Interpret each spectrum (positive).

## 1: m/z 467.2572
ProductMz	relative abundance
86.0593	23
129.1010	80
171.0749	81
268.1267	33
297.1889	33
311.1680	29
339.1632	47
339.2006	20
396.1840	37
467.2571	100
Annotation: Peaks explained: 396.1840 C17H26N5O6+, 339.1632 C15H23N4O5+, 297.1889 C14H25N4O3+, 268.1267 C12H18N3O4+, 171.0749 C7H11N2O3+, 129.1010 C6H13N2O+. C21H35N6O6+; most likely C21H34N6O6 as [M+H]+. No structure assigned. (p = 0.93). Retention 49 s.

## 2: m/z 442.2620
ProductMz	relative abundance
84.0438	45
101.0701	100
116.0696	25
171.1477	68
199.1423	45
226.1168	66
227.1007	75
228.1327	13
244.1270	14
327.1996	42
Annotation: Main product ions: 227.1007 C10H15N2O4+, 226.1168 C10H16N3O3+, 199.1423 C10H19N2O2+, 171.1477 C9H19N2O+, 101.0701 C4H9N2O+, 84.0438 C4H6NO+. C20H36N5O6+; most likely C20H35N5O6 as [M+H]+. No structure assigned. Likely class: Carboxylic acids and derivatives. (p = 1.00). Retention 57 s.
Chance of each structure for C20H35N5O6 [M+H]+: CC(C)C(N)C(=O)NC(C(=O)NC(CCC(N)=O)C(=O)N1CCCC1C(=O)O)C(C)C (in silico) (0.21); none of these (0.79)

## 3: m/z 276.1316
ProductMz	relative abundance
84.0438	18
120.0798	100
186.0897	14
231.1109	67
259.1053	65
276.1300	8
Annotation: Composition C14H18N3O3+; not identified further. Likely class: Carboxylic acids and derivatives. (p = 1.00). Retention 69 s.
Chance of each structure for C14H17N3O3 [M+H]+: Cyclo(S-Phe-S-Gln), NC(=O)CCC1NC(=O)C(Cc2ccccc2)NC1=O (0.30); none of these (0.70)

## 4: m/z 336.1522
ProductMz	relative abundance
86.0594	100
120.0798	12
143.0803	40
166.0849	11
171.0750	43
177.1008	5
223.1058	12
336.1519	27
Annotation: C16H22N3O5+; most likely C16H21N3O5 as [M+H]+. No structure assigned. Likely class: Carboxylic acids and derivatives. (p = 0.99). Retention 78 s.
Chance of each structure for C16H21N3O5 [M+H]+: O=C(CNC(=O)C1CC(O)CN1)NC(Cc1ccccc1)C(=O)O (in silico) (0.22); none of these (0.78)

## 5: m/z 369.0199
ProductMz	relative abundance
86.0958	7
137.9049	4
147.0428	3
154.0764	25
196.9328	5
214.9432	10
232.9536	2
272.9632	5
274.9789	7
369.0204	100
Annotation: Fragment formulas: 274.9789 C12H8BrN2O+, 272.9632 C12H6BrN2O+, 214.9432 C6H4BrN2O2+, 147.0428 C9H7O2+. Formula only (level 4): C18H13BrN2O2, [M+H]+. Retention 168 s.

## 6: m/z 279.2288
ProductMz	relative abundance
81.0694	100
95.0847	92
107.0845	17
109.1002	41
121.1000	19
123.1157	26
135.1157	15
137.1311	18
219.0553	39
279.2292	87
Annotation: Level 3: related to FA 20:2, with -C2H6 (-30.0470 Da). 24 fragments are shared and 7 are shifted. That gives C18H30O2 ([M+H]+). Treat the relationship as a lead only. Retention 431 s.

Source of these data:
Organism: Homo sapiens
Mass spectrometer: Q Exactive
Extract: methanol-water (1:1)
Method: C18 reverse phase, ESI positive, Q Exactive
Clinical group: no disease reported
Material: tooth powder
Study: phase2 1000 teeth
